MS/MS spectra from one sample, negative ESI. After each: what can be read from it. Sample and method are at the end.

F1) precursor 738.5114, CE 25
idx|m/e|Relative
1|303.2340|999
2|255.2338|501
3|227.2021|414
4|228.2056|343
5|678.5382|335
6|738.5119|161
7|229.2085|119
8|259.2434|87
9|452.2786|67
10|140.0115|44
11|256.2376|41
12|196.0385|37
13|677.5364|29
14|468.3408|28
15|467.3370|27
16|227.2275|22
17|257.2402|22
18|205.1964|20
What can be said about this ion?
Head-group and chain ions give phosphatidylethanolamine: PE 16:0_20:4, C41H74NO8P, [M-H]-. tR 10.0 min.
Peak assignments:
  738.5119 C41H73NO8P- precursor
  452.2786 C21H43NO7P-
  303.2340 C20H31O2-
  259.2434 C19H31-
  255.2338 C16H31O2-
  227.2021 C14H27O2-
  140.0115 C2H7NO4P-

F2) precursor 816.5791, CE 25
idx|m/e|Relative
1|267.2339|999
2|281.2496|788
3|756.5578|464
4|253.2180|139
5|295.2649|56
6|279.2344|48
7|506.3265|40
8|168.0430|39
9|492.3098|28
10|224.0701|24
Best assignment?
[M+HCOO]- of PC 17:1_18:1, C43H82NO8P (rule-based lipid annotation). tR 10.0 min.
Peak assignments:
  756.5578 C42H79NO8P-
  295.2649 C19H35O2-
  281.2496 C18H33O2-
  279.2344 C18H31O2-
  267.2339 C17H31O2-
  253.2180 C16H29O2-

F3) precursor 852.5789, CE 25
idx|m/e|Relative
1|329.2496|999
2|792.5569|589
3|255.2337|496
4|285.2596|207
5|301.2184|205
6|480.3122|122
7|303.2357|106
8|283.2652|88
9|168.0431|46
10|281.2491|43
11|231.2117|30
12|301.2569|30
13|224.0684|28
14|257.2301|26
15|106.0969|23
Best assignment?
Level 3: PC 16:0_22:5 | C46H82NO8P | [M+HCOO]-. tR 10.0 min.
Peak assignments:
  792.5569 C45H79NO8P-
  480.3122 C23H47NO7P-
  329.2496 C22H33O2-
  301.2184 C20H29O2-
  285.2596 C21H33-
  283.2652 C18H35O2-
  281.2491 C18H33O2-
  255.2337 C16H31O2-
  168.0431 C4H11NO4P-

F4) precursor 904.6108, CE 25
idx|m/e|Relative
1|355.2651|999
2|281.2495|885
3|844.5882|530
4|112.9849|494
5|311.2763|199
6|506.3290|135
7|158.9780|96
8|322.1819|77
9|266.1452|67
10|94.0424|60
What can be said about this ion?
Fragments are those of a phosphatidylcholine. Mass fits PC 18:1_24:6, C50H86NO8P, as [M+HCOO]-. Double-bond positions are not determined. tR 10.0 min.
Peak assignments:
  844.5882 C49H83NO8P-
  506.3290 C32H44NO4-
  355.2651 C24H35O2-
  322.1819 C21H24NO2-
  311.2763 C23H35-
  281.2495 C18H33O2-

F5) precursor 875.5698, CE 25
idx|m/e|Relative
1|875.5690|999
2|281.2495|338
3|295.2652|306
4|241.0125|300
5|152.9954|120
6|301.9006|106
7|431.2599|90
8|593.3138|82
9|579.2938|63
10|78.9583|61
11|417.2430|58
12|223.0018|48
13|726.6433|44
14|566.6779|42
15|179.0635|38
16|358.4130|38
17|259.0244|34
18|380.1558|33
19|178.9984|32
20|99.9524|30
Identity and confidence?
Lipid: PI 18:1_19:1 (C46H85O13P, [M-H]-). tR 9.9 min.
Peak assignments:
  875.5690 C46H84O13P- precursor
  431.2599 C29H35O3-
  417.2430 C21H38O6P-
  295.2652 C19H35O2-
  281.2495 C18H33O2-
  241.0125 C6H10O8P-
  223.0018 C6H8O7P-
  152.9954 C3H6O5P-

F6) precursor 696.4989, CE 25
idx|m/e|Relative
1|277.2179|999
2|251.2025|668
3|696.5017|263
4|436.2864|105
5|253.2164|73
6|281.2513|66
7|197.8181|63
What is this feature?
C39H71NO7P-; most likely C39H72NO7P as [M-H]-. No structure assigned. Estimated probability 0.98. tR 10.0 min.
Peak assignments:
  696.5017 C39H71NO7P- precursor
  277.2179 C18H29O2-
  251.2025 C16H27O2-

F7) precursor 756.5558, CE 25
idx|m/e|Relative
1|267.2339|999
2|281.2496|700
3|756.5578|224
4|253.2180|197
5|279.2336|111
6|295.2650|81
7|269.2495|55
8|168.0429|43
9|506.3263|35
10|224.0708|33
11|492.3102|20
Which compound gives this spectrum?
C42H79NO8P-; most likely C42H80NO8P as [M-H]-. No structure assigned. Estimated probability 0.98. tR 10.0 min.
Peak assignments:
  756.5578 C42H79NO8P- precursor
  295.2650 C19H35O2-
  281.2496 C18H33O2-
  279.2336 C18H31O2-
  269.2495 C17H33O2-
  267.2339 C17H31O2-
  253.2180 C16H29O2-
  168.0429 C4H11NO4P-

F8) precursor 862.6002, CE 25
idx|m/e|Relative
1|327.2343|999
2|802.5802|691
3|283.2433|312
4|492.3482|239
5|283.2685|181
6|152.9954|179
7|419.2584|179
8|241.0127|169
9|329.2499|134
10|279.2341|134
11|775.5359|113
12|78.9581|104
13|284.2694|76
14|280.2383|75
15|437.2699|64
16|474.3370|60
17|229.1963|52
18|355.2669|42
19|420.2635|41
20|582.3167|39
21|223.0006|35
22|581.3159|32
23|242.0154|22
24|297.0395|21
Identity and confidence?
C49H85NO9P-; most likely C48H84NO7P as [M+HCOO]-. No structure assigned. Estimated probability 0.92. tR 10.0 min.
Peak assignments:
  802.5802 C47H81NO7P-
  775.5359 C48H74NO5P-•
  492.3482 C25H51NO6P-
  474.3370 C25H49NO5P-
  419.2584 C21H40O6P-
  329.2499 C22H33O2-
  327.2343 C22H31O2-
  283.2433 C21H31-
  279.2341 C18H31O2-
  241.0127 C6H10O8P-
  229.1963 C17H25-
  152.9954 C3H6O5P-

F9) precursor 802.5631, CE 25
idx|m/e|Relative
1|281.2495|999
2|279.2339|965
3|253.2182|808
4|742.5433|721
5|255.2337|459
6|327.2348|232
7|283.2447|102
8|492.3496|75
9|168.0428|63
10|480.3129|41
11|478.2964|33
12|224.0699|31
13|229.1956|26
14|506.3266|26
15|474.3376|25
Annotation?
[M+HCOO]- of PC 34:2, C42H80NO8P (rule-based lipid annotation). tR 9.9 min.
Peak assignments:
  742.5433 C41H77NO8P-
  327.2348 C22H31O2-
  283.2447 C21H31-
  281.2495 C18H33O2-
  279.2339 C18H31O2-
  255.2337 C16H31O2-
  253.2182 C16H29O2-
  168.0428 C4H11NO4P-

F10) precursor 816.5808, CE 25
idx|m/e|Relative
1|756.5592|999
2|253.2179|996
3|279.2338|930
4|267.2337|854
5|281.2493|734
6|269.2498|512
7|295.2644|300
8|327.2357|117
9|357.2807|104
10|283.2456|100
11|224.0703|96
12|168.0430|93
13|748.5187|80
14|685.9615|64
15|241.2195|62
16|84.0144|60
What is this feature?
Lipid: PC 35:2 (C43H82NO8P, [M+HCOO]-). tR 9.9 min.
Peak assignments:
  756.5592 C42H79NO8P-
  357.2807 C24H37O2-
  295.2644 C19H35O2-
  281.2493 C18H33O2-
  279.2338 C18H31O2-
  269.2498 C17H33O2-
  267.2337 C17H31O2-
  253.2179 C16H29O2-
  224.0703 C7H15NO5P-
  168.0430 C4H11NO4P-

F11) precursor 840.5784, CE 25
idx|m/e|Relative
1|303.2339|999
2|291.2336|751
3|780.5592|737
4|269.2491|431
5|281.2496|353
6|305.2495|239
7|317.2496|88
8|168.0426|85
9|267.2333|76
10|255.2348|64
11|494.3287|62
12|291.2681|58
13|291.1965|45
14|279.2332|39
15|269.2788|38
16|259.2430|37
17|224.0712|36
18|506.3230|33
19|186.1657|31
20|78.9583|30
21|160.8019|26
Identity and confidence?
Fragments are those of a phosphatidylcholine. Mass fits PC 37:4, C45H82NO8P, as [M+HCOO]-. tR 9.9 min.
Peak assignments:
  780.5592 C44H79NO8P-
  317.2496 C21H33O2-
  305.2495 C20H33O2-
  303.2339 C20H31O2-
  291.2336 C19H31O2-
  291.1965 C18H27O3-
  281.2496 C18H33O2-
  269.2491 C17H33O2-
  267.2333 C17H31O2-

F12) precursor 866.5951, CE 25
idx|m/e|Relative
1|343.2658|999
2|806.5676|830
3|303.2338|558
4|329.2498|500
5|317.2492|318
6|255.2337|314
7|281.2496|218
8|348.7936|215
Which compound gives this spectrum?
Best ion formula, uncertain: C48H85NO10P-. tR 10.0 min.
Peak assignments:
  343.2658 C23H35O2-
  329.2498 C22H33O2-
  317.2492 C21H33O2-
  303.2338 C20H31O2-
  281.2496 C18H33O2-
  255.2337 C16H31O2-

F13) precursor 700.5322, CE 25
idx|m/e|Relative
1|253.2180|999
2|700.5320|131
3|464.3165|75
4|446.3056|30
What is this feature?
C39H75NO7P-; most likely C39H76NO7P as [M-H]-. No structure assigned. Estimated probability 1.00. tR 10.0 min.
Peak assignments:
  700.5320 C39H75NO7P- precursor
  464.3165 C23H47NO6P-
  253.2180 C16H29O2-

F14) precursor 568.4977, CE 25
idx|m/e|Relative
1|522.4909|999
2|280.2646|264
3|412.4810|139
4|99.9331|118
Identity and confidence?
Ion formula C34H66NO5-; adduct and structure open. Likely class: Sphingolipids. Estimated probability 0.93. tR 10.0 min.
Peak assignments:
  522.4909 C33H64NO3-
  280.2646 C18H34NO-

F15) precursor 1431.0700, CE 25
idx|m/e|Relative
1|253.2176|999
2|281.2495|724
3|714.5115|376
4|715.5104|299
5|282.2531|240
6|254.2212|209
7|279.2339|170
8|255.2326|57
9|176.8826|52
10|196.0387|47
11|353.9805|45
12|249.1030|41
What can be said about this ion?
Unknown. tR 9.9 min.

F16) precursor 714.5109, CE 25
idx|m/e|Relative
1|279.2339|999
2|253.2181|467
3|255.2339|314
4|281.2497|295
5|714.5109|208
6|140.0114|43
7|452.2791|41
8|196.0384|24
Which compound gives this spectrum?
Fragments are those of a phosphatidylethanolamine. Mass fits PE 34:2, C39H74NO8P, as [M-H]-. tR 10.0 min.
Peak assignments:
  714.5109 C39H73NO8P- precursor
  452.2791 C21H43NO7P-
  281.2497 C18H33O2-
  279.2339 C18H31O2-
  255.2339 C16H31O2-
  253.2181 C16H29O2-
  140.0114 C2H7NO4P-

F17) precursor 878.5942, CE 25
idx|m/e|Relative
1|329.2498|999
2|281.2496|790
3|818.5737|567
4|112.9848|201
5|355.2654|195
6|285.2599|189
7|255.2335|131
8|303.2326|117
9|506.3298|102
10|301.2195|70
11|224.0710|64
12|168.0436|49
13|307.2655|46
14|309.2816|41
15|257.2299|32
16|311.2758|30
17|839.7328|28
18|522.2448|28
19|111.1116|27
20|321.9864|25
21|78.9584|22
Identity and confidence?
Lipid: PC 18:1_22:5 (C48H84NO8P, [M+HCOO]-). tR 10.0 min.
Peak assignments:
  818.5737 C47H81NO8P-
  355.2654 C24H35O2-
  329.2498 C22H33O2-
  309.2816 C20H37O2-
  307.2655 C20H35O2-
  285.2599 C21H33-
  281.2496 C18H33O2-
  255.2335 C16H31O2-
  224.0710 C7H15NO5P-
  168.0436 C4H11NO4P-

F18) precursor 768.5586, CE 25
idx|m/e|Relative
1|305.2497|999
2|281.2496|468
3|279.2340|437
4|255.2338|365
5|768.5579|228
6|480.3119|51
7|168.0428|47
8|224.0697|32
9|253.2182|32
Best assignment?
Lipid PE 38:3 (C43H80NO8P, [M-H]-); chains and positions are not fixed. Estimated probability 0.97. tR 9.9 min.
Peak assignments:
  768.5579 C43H79NO8P- precursor
  480.3119 C23H47NO7P-
  305.2497 C20H33O2-
  281.2496 C18H33O2-
  279.2340 C18H31O2-
  255.2338 C16H31O2-
  168.0428 C4H11NO4P-

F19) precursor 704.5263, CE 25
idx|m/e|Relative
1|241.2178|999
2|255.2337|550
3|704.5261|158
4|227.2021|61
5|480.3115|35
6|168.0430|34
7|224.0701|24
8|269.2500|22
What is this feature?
Ion formula C38H75NO8P-; adduct and structure open. Estimated probability 1.00. tR 9.9 min.
Peak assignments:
  704.5261 C38H75NO8P- precursor
  255.2337 C16H31O2-
  241.2178 C15H29O2-
  227.2021 C14H27O2-

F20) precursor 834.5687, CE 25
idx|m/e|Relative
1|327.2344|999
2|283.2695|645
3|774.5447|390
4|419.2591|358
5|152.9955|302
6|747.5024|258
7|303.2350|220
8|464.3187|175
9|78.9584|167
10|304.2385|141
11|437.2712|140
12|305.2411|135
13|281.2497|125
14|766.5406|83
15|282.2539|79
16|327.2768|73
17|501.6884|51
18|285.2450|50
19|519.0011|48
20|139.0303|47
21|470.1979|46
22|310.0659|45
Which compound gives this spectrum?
Ion formula C47H81NO9P-; adduct and structure open. Likely class: Glycerophospholipids. Estimated probability 0.95. tR 9.9 min.
Peak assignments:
  774.5447 C45H77NO7P-
  766.5406 C43H77NO8P-
  747.5024 C46H70NO5P-•
  470.1979 C22H33NO8P-
  464.3187 C30H42NO3-
  437.2712 C28H37O4-
  419.2591 C21H40O6P-
  327.2344 C22H31O2-
  310.0659 C17H13NO3P-
  285.2450 C17H33O3-
  281.2497 C18H33O2-
  152.9955 C3H6O5P-
  78.9584 O3P-

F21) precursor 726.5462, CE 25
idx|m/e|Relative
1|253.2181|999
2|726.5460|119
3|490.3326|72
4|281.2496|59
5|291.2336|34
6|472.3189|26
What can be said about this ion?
Ion formula C41H77NO7P-; adduct and structure open. Estimated probability 0.99. tR 10.0 min.
Peak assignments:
  726.5460 C41H77NO7P- precursor
  490.3326 C25H49NO6P-
  281.2496 C18H33O2-
  253.2181 C16H29O2-

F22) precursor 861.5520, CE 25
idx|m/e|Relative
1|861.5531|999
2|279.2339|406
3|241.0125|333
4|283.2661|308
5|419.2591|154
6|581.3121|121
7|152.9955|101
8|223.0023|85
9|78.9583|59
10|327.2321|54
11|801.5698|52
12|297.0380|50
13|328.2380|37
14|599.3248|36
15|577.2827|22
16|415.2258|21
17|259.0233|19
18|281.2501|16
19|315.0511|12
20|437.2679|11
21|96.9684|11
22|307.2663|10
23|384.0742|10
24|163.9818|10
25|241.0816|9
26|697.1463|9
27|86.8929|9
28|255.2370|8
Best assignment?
PI 18:0_18:2, C45H83O13P, [M-H]-; phosphatidylinositol by its class-specific fragments. tR 9.9 min.
Peak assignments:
  861.5531 C45H82O13P- precursor
  581.3121 C27H50O11P-
  419.2591 C21H40O6P-
  415.2258 C21H36O6P-
  327.2321 C15H36O5P-
  283.2661 C18H35O2-
  279.2339 C18H31O2-
  259.0233 C6H12O9P-
  241.0125 C6H10O8P-
  223.0023 C6H8O7P-
  152.9955 C3H6O5P-

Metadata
Source: Homo sapiens
Acquired on: ABI Sciex 6600 TripleTOF
Sample: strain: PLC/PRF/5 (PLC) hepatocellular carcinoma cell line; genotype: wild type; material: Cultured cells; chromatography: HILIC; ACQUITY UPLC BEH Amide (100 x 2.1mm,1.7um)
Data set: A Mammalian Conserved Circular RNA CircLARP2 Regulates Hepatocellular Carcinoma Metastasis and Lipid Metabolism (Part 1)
